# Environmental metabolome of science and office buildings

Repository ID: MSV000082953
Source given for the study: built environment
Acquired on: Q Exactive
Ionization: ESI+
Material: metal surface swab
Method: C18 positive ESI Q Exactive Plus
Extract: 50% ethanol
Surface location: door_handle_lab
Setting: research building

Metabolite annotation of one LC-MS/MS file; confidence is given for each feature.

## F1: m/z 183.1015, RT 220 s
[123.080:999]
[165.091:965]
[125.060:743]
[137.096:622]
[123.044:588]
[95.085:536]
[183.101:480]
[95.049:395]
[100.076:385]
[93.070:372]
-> Ion formula C10H15O3+; adduct and structure open.
Peak assignments: m/z 183.101 C10H15O3+ precursor; m/z 165.091 C10H13O2+; m/z 137.096 C9H13O+; m/z 125.060 C7H9O2+; m/z 123.080 C8H11O+; m/z 123.044 C7H7O2+; m/z 95.085 C7H11+; m/z 95.049 C6H7O+; m/z 93.070 C7H9+

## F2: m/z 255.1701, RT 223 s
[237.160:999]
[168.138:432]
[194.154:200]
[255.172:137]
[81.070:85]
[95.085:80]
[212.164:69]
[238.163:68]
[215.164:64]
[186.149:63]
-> Ion formula C13H23N2O3+; adduct and structure open.
Peak assignments: m/z 255.172 C13H23N2O3+ precursor; m/z 237.160 C13H21N2O2+; m/z 215.164 C12H23O3+; m/z 212.164 C12H22NO2+; m/z 194.154 C12H20NO+; m/z 186.149 C10H20NO2+; m/z 168.138 C10H18NO+; m/z 95.085 C7H11+; m/z 81.070 C6H9+

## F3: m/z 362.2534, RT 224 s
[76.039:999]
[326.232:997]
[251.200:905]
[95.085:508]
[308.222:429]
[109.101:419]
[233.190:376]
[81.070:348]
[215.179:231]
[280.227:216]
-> Likely formula C18H35NO6 ([M+H]+, ion C18H36NO6+). Class: Carboxylic acids and derivatives.
Peak assignments: m/z 326.232 C18H32NO4+; m/z 308.222 C18H30NO3+; m/z 280.227 C17H30NO2+; m/z 251.200 C16H27O2+; m/z 233.190 C16H25O+; m/z 215.179 C16H23+; m/z 109.101 C8H13+; m/z 95.085 C7H11+; m/z 81.070 C6H9+; m/z 76.039 C2H6NO2+
Chance of each structure for C18H35NO6 [M+H]+: 0.16 O=C(O)CNC(=O)CCCCCCCC(O)C(O)CCCCCCO (in silico); 0.84 something else

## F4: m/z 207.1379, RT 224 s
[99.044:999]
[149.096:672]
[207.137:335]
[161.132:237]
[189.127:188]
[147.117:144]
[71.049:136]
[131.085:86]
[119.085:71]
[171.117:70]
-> Ion formula C13H19O2+; adduct and structure open.
Peak assignments: m/z 207.137 C13H19O2+ precursor; m/z 189.127 C13H17O+; m/z 171.117 C13H15+; m/z 161.132 C12H17+; m/z 149.096 C10H13O+; m/z 147.117 C11H15+; m/z 131.085 C10H11+; m/z 119.085 C9H11+; m/z 99.044 C5H7O2+; m/z 71.049 C4H7O+

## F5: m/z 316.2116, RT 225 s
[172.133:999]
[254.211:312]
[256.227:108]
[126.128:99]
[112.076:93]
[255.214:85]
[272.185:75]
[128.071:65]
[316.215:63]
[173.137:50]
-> Ion formula probably C16H30NO5+. This ion alone may not settle the call.
Peak assignments: m/z 316.215 C16H30NO5+ precursor; m/z 272.185 C14H26NO4+; m/z 254.211 C15H28NO2+; m/z 172.133 C9H18NO2+; m/z 128.071 C6H10NO2+; m/z 126.128 C8H16N+; m/z 112.076 C6H10NO+

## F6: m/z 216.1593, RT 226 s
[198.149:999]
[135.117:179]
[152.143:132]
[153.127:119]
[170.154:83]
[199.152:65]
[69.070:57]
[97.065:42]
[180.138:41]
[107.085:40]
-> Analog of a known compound (CCCC(C)CC(CN)CC(=O)O); mass difference +27.9949, +CO. 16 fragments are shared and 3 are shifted. Formula C11H21NO3, [M+H]+. The link is tentative.
Peak assignments: m/z 198.149 C11H20NO2+; m/z 180.138 C11H18NO+; m/z 170.154 C10H20NO+; m/z 153.127 C10H17O+; m/z 152.143 C10H18N+; m/z 135.117 C10H15+; m/z 107.085 C8H11+; m/z 97.065 C6H9O+; m/z 69.070 C5H9+

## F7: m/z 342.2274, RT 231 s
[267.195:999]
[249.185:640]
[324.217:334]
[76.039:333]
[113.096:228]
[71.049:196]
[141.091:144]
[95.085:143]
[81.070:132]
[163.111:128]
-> Ion formula probably C18H32NO5+.
Peak assignments: m/z 324.217 C18H30NO4+; m/z 267.195 C16H27O3+; m/z 249.185 C16H25O2+; m/z 163.111 C11H15O+; m/z 141.091 C8H13O2+; m/z 113.096 C7H13O+; m/z 95.085 C7H11+; m/z 81.070 C6H9+; m/z 76.039 C2H6NO2+; m/z 71.049 C4H7O+

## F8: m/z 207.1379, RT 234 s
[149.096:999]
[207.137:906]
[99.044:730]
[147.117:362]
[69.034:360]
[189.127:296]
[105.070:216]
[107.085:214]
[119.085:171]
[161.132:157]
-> Ion formula C13H19O2+; adduct and structure open.
Peak assignments: m/z 207.137 C13H19O2+ precursor; m/z 189.127 C13H17O+; m/z 161.132 C12H17+; m/z 149.096 C10H13O+; m/z 147.117 C11H15+; m/z 119.085 C9H11+; m/z 107.085 C8H11+; m/z 105.070 C8H9+; m/z 99.044 C5H7O2+; m/z 69.034 C4H5O+

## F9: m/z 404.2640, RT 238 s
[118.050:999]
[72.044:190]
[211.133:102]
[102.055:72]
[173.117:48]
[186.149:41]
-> Level 4: C20H38NO7+.
Peak assignments: m/z 211.133 C12H19O3+; m/z 186.149 C10H20NO2+; m/z 173.117 C9H17O3+

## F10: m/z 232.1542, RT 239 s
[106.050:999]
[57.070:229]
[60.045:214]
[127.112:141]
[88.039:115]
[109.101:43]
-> Ion formula C11H22NO4+; adduct and structure open. Class: Carboxylic acids and derivatives.
Peak assignments: m/z 127.112 C8H15O+; m/z 109.101 C8H13+; m/z 106.050 C3H8NO3+; m/z 88.039 C3H6NO2+; m/z 60.045 C2H6NO+; m/z 57.070 C4H9+

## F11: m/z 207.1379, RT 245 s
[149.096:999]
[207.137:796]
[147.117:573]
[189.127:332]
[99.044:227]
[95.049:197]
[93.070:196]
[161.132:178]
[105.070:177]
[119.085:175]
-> Ion formula C13H19O2+; adduct and structure open.
Peak assignments: m/z 207.137 C13H19O2+ precursor; m/z 189.127 C13H17O+; m/z 161.132 C12H17+; m/z 149.096 C10H13O+; m/z 147.117 C11H15+; m/z 119.085 C9H11+; m/z 105.070 C8H9+; m/z 99.044 C5H7O2+; m/z 95.049 C6H7O+; m/z 93.070 C7H9+

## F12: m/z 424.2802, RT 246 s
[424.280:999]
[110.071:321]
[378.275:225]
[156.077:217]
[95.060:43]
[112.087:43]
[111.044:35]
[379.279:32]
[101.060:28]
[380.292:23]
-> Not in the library, but it fragments like C14:0 N-Acyl Histidine (CCCCCCCCCCCCCC(=O)NC(Cc1c[nH]cn1)C(=O)O) offset by +58.0055 = +C2H2O2. (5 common, 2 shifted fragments) So [M+H]+ of C22H37N3O5. The scaffold is a hypothesis.
Peak assignments: m/z 424.280 C22H38N3O5+ precursor; m/z 378.275 C21H36N3O3+; m/z 156.077 C6H10N3O2+; m/z 110.071 C5H8N3+; m/z 95.060 C5H7N2+

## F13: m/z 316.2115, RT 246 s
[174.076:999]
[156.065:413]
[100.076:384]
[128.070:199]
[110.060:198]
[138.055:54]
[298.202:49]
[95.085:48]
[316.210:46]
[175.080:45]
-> Likely formula C16H29NO5 ([M+H]+, ion C16H30NO5+).
Peak assignments: m/z 316.210 C16H30NO5+ precursor; m/z 298.202 C16H28NO4+; m/z 174.076 C7H12NO4+; m/z 156.065 C7H10NO3+; m/z 138.055 C7H8NO2+; m/z 128.070 C6H10NO2+; m/z 110.060 C6H8NO+; m/z 100.076 C5H10NO+; m/z 95.085 C7H11+

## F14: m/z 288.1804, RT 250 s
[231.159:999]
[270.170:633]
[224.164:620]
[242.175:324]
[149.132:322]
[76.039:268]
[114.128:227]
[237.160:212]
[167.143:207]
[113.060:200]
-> Likely formula C14H25NO5 ([M+H]+, ion C14H26NO5+). Class: Carboxylic acids and derivatives.
Peak assignments: m/z 270.170 C14H24NO4+; m/z 242.175 C13H24NO3+; m/z 231.159 C12H23O4+; m/z 224.164 C13H22NO2+; m/z 167.143 C11H19O+; m/z 149.132 C11H17+; m/z 114.128 C7H16N+; m/z 113.060 C6H9O2+; m/z 76.039 C2H6NO2+
Chance of each structure for C14H25NO5 [M+H]+: 0.18 O=C(O)CCCCCCCCCCC(=O)NCC(=O)O (in silico); 0.82 something else

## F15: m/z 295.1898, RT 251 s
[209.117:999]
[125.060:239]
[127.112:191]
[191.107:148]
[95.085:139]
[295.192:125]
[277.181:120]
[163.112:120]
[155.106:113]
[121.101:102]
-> Ion formula C17H27O4+; adduct and structure open.
Peak assignments: m/z 295.192 C17H27O4+ precursor; m/z 277.181 C17H25O3+; m/z 209.117 C12H17O3+; m/z 191.107 C12H15O2+; m/z 163.112 C11H15O+; m/z 155.106 C9H15O2+; m/z 127.112 C8H15O+; m/z 125.060 C7H9O2+; m/z 121.101 C9H13+; m/z 95.085 C7H11+

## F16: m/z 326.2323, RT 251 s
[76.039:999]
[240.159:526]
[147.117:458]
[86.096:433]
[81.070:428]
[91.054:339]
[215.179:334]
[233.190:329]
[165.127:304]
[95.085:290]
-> Ion formula C18H32NO4+; adduct and structure open. Class: Carboxylic acids and derivatives.
Peak assignments: m/z 240.159 C13H22NO3+; m/z 233.190 C16H25O+; m/z 215.179 C16H23+; m/z 165.127 C11H17O+; m/z 147.117 C11H15+; m/z 95.085 C7H11+; m/z 91.054 C7H7+; m/z 86.096 C5H12N+; m/z 81.070 C6H9+; m/z 76.039 C2H6NO2+

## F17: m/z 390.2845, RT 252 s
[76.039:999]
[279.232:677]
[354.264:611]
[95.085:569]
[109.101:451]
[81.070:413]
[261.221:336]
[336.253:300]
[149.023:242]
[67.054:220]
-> Likely formula C20H39NO6 ([M+H]+, ion C20H40NO6+). Class: Carboxylic acids and derivatives.
Peak assignments: m/z 354.264 C20H36NO4+; m/z 336.253 C20H34NO3+; m/z 279.232 C18H31O2+; m/z 261.221 C18H29O+; m/z 149.023 C8H5O3+; m/z 109.101 C8H13+; m/z 95.085 C7H11+; m/z 81.070 C6H9+; m/z 76.039 C2H6NO2+; m/z 67.054 C5H7+
Chance of each structure for C20H39NO6 [M+H]+: 0.12 O=C(O)CNC(=O)CCCCCCCC(O)C(O)CCCCCCCCO (in silico); 0.88 something else

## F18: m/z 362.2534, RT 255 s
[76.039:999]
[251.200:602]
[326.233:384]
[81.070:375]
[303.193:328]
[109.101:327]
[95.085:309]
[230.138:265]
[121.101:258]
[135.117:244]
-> Likely formula C18H35NO6 ([M+H]+, ion C18H36NO6+). Class: Carboxylic acids and derivatives.
Peak assignments: m/z 326.233 C18H32NO4+; m/z 251.200 C16H27O2+; m/z 230.138 C11H20NO4+; m/z 135.117 C10H15+; m/z 121.101 C9H13+; m/z 109.101 C8H13+; m/z 95.085 C7H11+; m/z 81.070 C6H9+; m/z 76.039 C2H6NO2+
Chance of each structure for C18H35NO6 [M+H]+: 0.16 O=C(O)CNC(=O)CCCCCCCC(O)C(O)CCCCCCO (in silico); 0.84 something else

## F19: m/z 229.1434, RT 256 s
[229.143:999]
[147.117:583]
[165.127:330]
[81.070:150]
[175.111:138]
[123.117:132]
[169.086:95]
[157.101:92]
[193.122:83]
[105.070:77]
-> Level 3: C12H20O4 | [M+H]+ | FA 12:2;O2 or isomer. (fatty acid).
Peak assignments: m/z 229.143 C12H21O4+ precursor; m/z 193.122 C12H17O2+; m/z 175.111 C12H15O+; m/z 165.127 C11H17O+; m/z 157.101 C12H13+; m/z 147.117 C11H15+; m/z 123.117 C9H15+; m/z 105.070 C8H9+; m/z 81.070 C6H9+

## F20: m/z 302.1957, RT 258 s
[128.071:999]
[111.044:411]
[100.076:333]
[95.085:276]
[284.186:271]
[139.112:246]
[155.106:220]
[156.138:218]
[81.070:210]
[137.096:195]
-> Ion formula C15H28NO5+; adduct and structure open.
Peak assignments: m/z 284.186 C15H26NO4+; m/z 156.138 C9H18NO+; m/z 155.106 C9H15O2+; m/z 139.112 C9H15O+; m/z 137.096 C9H13O+; m/z 128.071 C6H10NO2+; m/z 111.044 C6H7O2+; m/z 100.076 C5H10NO+; m/z 95.085 C7H11+; m/z 81.070 C6H9+

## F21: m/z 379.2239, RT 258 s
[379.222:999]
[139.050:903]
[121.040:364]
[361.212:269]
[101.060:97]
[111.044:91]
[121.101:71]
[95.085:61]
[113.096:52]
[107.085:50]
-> Ion formula C20H31N2O5+; adduct and structure open.
Peak assignments: m/z 379.222 C20H31N2O5+ precursor; m/z 361.212 C20H29N2O4+; m/z 139.050 C6H7N2O2+; m/z 121.101 C9H13+; m/z 121.040 C6H5N2O+; m/z 113.096 C7H13O+; m/z 111.044 C6H7O2+; m/z 107.085 C8H11+; m/z 101.060 C5H9O2+; m/z 95.085 C7H11+

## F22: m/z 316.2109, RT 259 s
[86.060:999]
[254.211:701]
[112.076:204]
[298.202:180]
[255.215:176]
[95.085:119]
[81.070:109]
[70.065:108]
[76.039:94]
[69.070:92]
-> Likely formula C16H29NO5 ([M+H]+, ion C16H30NO5+).
Peak assignments: m/z 298.202 C16H28NO4+; m/z 254.211 C15H28NO2+; m/z 112.076 C6H10NO+; m/z 95.085 C7H11+; m/z 86.060 C4H8NO+; m/z 81.070 C6H9+; m/z 76.039 C2H6NO2+; m/z 70.065 C4H8N+; m/z 69.070 C5H9+
Chance of each structure for C16H29NO5 [M+H]+: 0.13 O=C(O)CCCCCCCCCCC(=O)NCCCC(=O)O (in silico); 0.07 14-(carboxymethylamino)-14-oxotetradecanoic acid, O=C(O)CCCCCCCCCCCCC(=O)NCC(=O)O (in silico); 0.80 something else

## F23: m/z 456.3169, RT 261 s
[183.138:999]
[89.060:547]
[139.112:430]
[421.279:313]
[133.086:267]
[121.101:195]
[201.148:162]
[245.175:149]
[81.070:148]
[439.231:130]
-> Likely formula C21H42O9 ([M+NH4]+, ion C21H46NO9+).
Peak assignments: m/z 421.279 C21H41O8+; m/z 245.175 C13H25O4+; m/z 201.148 C11H21O3+; m/z 183.138 C11H19O2+; m/z 139.112 C9H15O+; m/z 133.086 C6H13O3+; m/z 121.101 C9H13+; m/z 89.060 C4H9O2+; m/z 81.070 C6H9+
Chance of each structure for C21H42O9 [M+NH4]+: 0.07 O=C(CCCCCCCCO)OCCOCCOCCOCCOCCOCCO (in silico); 0.03 O=C(O)CCCCCCCCOCCOCCOCCOCCOCCOCCO (in silico); 0.90 something else

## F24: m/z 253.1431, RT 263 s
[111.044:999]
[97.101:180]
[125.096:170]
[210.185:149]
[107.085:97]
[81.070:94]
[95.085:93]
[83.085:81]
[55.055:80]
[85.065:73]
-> Ion formula C14H21O4+; adduct and structure open.
Peak assignments: m/z 125.096 C8H13O+; m/z 111.044 C6H7O2+; m/z 107.085 C8H11+; m/z 97.101 C7H13+; m/z 95.085 C7H11+; m/z 85.065 C5H9O+; m/z 83.085 C6H11+; m/z 81.070 C6H9+; m/z 55.055 C4H7+

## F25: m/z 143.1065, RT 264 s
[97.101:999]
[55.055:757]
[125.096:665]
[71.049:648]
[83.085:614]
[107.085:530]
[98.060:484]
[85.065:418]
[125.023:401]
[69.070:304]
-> Ion formula C8H15O2+; adduct and structure open.
Peak assignments: m/z 125.096 C8H13O+; m/z 107.085 C8H11+; m/z 97.101 C7H13+; m/z 85.065 C5H9O+; m/z 83.085 C6H11+; m/z 71.049 C4H7O+; m/z 69.070 C5H9+; m/z 55.055 C4H7+

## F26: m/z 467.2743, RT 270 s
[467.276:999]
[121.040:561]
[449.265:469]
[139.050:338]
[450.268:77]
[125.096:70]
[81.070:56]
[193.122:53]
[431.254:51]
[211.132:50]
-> Formula only (level 4): ion C24H39N2O7+; adduct uncertain.
Peak assignments: m/z 467.276 C24H39N2O7+ precursor; m/z 449.265 C24H37N2O6+; m/z 431.254 C24H35N2O5+; m/z 211.132 C12H19O3+; m/z 193.122 C12H17O2+; m/z 139.050 C6H7N2O2+; m/z 125.096 C8H13O+; m/z 121.040 C6H5N2O+; m/z 81.070 C6H9+

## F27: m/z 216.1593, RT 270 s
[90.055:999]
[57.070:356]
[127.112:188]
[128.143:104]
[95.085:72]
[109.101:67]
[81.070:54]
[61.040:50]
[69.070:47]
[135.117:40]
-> Likely formula C11H21NO3 ([M+H]+, ion C11H22NO3+). Class: Carboxylic acids and derivatives.
Peak assignments: m/z 135.117 C10H15+; m/z 128.143 C8H18N+; m/z 127.112 C8H15O+; m/z 109.101 C8H13+; m/z 95.085 C7H11+; m/z 90.055 C3H8NO2+; m/z 81.070 C6H9+; m/z 69.070 C5H9+; m/z 57.070 C4H9+
Chance of each structure for C11H21NO3 [M+H]+: 0.30 Ala-C8:0, CCCCCCCC(=O)NC(C)C(=O)O; 0.70 something else

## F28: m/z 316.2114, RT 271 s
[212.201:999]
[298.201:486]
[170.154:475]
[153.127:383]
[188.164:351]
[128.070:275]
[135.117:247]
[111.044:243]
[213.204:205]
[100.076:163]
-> Likely formula C16H29NO5 ([M+H]+, ion C16H30NO5+).
Peak assignments: m/z 298.201 C16H28NO4+; m/z 212.201 C13H26NO+; m/z 188.164 C10H22NO2+; m/z 170.154 C10H20NO+; m/z 153.127 C10H17O+; m/z 135.117 C10H15+; m/z 128.070 C6H10NO2+; m/z 111.044 C6H7O2+; m/z 100.076 C5H10NO+

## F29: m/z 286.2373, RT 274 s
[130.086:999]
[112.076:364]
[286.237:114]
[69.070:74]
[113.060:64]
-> Ion formula C16H32NO3+; adduct and structure open.
Peak assignments: m/z 286.237 C16H32NO3+ precursor; m/z 130.086 C6H12NO2+; m/z 113.060 C6H9O2+; m/z 112.076 C6H10NO+; m/z 69.070 C5H9+

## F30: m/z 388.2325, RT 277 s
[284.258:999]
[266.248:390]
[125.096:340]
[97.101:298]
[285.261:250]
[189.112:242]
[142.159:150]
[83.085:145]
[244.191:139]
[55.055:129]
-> Ion formula probably C19H34NO7+.
Peak assignments: m/z 266.248 C17H32NO+; m/z 244.191 C13H26NO3+; m/z 189.112 C9H17O4+; m/z 142.159 C9H20N+; m/z 125.096 C8H13O+; m/z 97.101 C7H13+; m/z 83.085 C6H11+; m/z 55.055 C4H7+
